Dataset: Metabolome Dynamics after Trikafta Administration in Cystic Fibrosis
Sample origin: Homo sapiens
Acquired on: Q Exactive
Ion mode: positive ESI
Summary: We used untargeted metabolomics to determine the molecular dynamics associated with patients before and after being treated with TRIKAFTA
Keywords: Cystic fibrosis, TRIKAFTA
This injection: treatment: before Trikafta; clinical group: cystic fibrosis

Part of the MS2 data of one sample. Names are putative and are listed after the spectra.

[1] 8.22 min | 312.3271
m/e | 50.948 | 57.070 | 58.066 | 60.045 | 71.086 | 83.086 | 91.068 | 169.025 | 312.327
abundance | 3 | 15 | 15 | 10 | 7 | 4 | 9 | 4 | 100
ion | - | C4H9+ | C3H8N+ | C2H6NO+ | C5H11+ | C6H11+ | - | - | precursor
[2] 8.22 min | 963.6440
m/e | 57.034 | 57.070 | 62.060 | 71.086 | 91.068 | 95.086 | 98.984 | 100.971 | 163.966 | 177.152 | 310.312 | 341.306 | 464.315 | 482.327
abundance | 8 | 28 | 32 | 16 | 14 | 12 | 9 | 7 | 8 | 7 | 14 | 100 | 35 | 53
ion | C3H5O+ | C4H9+ | C2H8NO+ | C5H11+ | - | C7H11+ | H4O4P+ | - | C3H4NO3P2+ | - | C20H40NO+ | C21H41O3+ | - | C30H44NO4+
[3] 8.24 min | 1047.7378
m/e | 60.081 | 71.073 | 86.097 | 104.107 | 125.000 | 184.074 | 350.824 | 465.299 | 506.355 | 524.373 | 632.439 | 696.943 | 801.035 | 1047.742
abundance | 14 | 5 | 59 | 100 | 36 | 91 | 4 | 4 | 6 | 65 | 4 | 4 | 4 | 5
ion | C3H10N+ | - | C5H12N+ | C5H14NO+ | C2H6O4P+ | C5H15NO4P+ | - | - | - | - | - | - | - | precursor
[4] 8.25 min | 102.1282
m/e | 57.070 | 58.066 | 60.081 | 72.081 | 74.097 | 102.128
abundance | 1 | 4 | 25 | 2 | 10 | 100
ion | C4H9+ (C2H7N lost) | C3H8N+ (C3H8 lost) | C3H10N+ (C3H6 lost) | C4H10N+ (C2H6 lost) | C4H12N+ (C2H4 lost) | precursor
[5] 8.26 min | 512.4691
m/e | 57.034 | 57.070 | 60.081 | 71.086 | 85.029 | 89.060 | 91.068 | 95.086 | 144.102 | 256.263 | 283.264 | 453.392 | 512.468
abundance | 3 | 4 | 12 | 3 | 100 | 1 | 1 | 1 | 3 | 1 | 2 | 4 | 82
ion | - | - | C3H10N+ | - | C4H5O2+ | - | - | - | - | - | - | - | precursor
[6] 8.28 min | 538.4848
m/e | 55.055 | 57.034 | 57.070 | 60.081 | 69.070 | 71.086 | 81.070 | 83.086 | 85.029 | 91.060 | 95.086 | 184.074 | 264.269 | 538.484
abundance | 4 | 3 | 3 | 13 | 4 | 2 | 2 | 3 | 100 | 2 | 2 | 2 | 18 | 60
ion | C4H7+ | - | - | C3H10N+ | - | - | - | - | C4H5O2+ | - | - | - | C18H34N+ | precursor
[7] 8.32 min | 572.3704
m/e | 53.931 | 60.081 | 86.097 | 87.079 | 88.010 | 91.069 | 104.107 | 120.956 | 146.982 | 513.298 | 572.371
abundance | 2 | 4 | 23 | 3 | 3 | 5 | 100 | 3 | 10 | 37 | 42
ion | - | C3H10N+ | C5H12N+ | - | - | - | C5H14NO+ | - | C2H5NaO4P+ | - | precursor
[8] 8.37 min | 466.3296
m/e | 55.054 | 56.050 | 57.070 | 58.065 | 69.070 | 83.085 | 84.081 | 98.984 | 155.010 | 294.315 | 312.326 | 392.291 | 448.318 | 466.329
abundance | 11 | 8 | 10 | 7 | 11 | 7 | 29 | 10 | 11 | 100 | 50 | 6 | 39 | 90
ion | C4H7+ | C3H6N+ | C4H9+ | C3H8N+ | C5H9+ | C6H11+ | C5H10N+ | H4O4P+ | C3H8O5P+ | C20H40N+ | C20H42NO+ | C20H43NO4P+ (C3H6O2 lost) | C23H47NO5P+ (H2O lost) | precursor

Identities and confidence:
1 (312.3271): The ion is C20H42NO+.
2 (963.6440): The ion is C46H97N2O14P2+. Class: Glycerophospholipids. (p = 0.96)
3 (1047.7378): The ion is C52H109N2O14P2+. Class: Glycerophospholipids.
4 (102.1282): The ion is C6H16N+. Class: Organonitrogen compounds. (p = 1.00)
5 (512.4691): Fragments are those of a acylcarnitine. Mass fits CAR 24:0, C31H61NO4, as [M+H]+. Branching and the place of the chain on the backbone are not determined.
6 (538.4848): The ion is C33H64NO4+. Class: Fatty Acyls. (p = 0.98)
7 (572.3704): Ion C28H56NNaO7P+, likely [M+Na]+ of C28H56NO7P; structure open. (p = 0.98)
8 (466.3296): The ion is C23H49NO6P+. Class: Glycerophospholipids. (p = 1.00)
